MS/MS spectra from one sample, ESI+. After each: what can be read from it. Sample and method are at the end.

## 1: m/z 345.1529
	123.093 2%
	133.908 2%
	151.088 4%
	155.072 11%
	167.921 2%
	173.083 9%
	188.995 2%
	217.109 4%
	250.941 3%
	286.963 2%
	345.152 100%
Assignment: The ion is C14H26NaO8+. Another ion of the same compound would help confirm this. Confidence 0.96. It comes off at 3.7 min.

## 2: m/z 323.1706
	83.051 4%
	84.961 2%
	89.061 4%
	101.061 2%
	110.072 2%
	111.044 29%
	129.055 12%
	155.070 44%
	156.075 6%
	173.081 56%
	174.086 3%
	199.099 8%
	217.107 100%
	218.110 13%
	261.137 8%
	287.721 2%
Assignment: The ion is C14H27O8+. Class: Fatty Acyls. Confidence 0.98. It comes off at 3.8 min.

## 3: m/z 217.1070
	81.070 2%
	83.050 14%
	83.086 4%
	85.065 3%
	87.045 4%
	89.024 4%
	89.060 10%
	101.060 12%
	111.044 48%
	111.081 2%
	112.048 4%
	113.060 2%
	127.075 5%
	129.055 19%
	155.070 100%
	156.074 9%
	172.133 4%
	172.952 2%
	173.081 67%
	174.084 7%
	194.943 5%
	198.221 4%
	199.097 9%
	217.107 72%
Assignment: The ion is C10H17O5+. Confidence 0.99. It comes off at 3.8 min.

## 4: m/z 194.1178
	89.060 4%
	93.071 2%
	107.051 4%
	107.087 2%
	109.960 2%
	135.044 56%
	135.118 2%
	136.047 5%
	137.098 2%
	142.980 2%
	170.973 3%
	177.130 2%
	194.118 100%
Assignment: The ion is C11H16NO2+. Confidence 0.99. It comes off at 3.8 min.

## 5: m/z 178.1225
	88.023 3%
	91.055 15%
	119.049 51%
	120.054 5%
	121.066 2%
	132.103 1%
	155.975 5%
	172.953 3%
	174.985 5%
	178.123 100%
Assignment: The ion is C11H16NO+. Confidence 1.00. It comes off at 3.8 min.

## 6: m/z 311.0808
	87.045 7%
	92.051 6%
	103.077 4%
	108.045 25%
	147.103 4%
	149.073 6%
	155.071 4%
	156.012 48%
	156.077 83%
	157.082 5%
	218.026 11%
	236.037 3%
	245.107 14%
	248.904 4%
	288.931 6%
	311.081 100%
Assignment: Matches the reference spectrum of Sulfadimethoxine. Formula C12H14N4O4S, ion [M+H]+, structure COc1cc(NS(=O)(=O)c2ccc(N)cc2)nc(OC)n1. It comes off at 3.8 min.

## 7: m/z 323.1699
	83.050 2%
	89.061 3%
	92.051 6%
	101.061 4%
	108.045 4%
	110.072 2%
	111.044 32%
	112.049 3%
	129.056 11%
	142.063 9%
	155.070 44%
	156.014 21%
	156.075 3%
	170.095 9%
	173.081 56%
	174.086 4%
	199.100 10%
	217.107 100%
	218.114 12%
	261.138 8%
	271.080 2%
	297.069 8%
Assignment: The ion is C14H27O8+. Class: Fatty Acyls. Confidence 0.98. It comes off at 3.9 min.

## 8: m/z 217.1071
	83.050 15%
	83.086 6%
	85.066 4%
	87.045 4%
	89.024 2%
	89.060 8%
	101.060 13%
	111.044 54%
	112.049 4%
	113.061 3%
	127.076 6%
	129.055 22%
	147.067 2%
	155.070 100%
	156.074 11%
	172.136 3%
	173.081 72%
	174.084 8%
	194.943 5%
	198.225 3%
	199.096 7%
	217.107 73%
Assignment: The ion is C10H17O5+. Confidence 0.99. It comes off at 3.9 min.

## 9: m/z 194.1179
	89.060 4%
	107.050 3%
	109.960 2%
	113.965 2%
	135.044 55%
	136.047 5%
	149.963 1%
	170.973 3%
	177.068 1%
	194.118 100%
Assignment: The ion is C11H16NO2+. Confidence 0.99. It comes off at 3.9 min.

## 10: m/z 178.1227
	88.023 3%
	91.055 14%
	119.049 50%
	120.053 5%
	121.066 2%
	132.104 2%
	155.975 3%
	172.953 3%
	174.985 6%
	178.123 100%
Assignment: The ion is C11H16NO+. Confidence 1.00. It comes off at 3.9 min.

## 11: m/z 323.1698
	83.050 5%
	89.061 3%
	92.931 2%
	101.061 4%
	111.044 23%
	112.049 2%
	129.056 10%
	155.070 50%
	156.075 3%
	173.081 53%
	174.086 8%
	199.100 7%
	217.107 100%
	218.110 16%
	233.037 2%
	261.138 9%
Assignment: The ion is C14H27O8+. Confidence 0.98. It comes off at 3.9 min.

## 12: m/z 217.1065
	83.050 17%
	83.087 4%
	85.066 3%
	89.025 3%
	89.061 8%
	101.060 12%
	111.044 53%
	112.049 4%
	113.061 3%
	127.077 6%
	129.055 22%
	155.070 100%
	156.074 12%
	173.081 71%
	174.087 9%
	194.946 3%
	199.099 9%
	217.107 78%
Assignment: The ion is C10H17O5+. Confidence 0.99. It comes off at 4.0 min.

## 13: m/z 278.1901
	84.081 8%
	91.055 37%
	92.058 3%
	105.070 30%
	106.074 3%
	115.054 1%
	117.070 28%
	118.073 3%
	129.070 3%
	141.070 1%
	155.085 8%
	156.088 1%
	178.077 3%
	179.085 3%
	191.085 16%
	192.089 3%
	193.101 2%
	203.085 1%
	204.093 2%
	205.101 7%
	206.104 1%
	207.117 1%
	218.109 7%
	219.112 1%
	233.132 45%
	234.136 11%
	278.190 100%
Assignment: Neutral formula C20H23N ([M+H]+); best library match Amitriptyline, SMILES CN(C)CCC=C1c2ccccc2CCc2ccccc21. It comes off at 4.0 min.

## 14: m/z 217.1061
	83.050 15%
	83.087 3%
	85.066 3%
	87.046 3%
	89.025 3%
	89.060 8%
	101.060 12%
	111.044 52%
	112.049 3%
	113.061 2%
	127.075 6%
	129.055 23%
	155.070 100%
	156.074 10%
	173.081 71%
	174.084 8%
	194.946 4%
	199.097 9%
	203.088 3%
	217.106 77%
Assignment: The ion is C10H17O5+. Confidence 0.99. It comes off at 4.1 min.

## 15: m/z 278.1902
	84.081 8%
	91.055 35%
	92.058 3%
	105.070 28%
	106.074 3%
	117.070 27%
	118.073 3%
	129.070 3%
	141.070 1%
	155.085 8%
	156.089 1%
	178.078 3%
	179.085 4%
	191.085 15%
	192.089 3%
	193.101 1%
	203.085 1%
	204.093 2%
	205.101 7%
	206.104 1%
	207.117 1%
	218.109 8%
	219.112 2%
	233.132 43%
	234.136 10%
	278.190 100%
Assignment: Neutral formula C20H23N ([M+H]+); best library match Amitriptyline, SMILES c12ccccc1CCc1ccccc1C2=CCCN(C)C. It comes off at 4.1 min.

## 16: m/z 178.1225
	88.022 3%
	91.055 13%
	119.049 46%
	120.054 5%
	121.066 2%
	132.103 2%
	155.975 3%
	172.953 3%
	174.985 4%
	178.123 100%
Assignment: The ion is C11H16NO+. Confidence 1.00. It comes off at 4.1 min.

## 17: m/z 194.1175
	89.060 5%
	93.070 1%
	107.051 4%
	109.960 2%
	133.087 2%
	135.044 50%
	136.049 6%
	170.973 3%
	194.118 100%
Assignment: The ion is C11H16NO2+. Confidence 0.99. It comes off at 4.1 min.

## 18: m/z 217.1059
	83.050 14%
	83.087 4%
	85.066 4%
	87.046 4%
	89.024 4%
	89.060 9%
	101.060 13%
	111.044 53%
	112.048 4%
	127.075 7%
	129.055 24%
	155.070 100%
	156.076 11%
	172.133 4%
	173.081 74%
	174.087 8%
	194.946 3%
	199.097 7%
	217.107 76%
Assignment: The ion is C10H17O5+. Confidence 0.99. It comes off at 4.2 min.

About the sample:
Instrument: Q Exactive
Study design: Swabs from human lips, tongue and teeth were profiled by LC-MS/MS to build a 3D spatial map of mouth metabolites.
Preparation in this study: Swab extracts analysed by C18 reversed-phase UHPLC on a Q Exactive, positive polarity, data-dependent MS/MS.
Sample: run type: standard; method: C18 RP-UHPLC, Q Exactive, positive mode
Study: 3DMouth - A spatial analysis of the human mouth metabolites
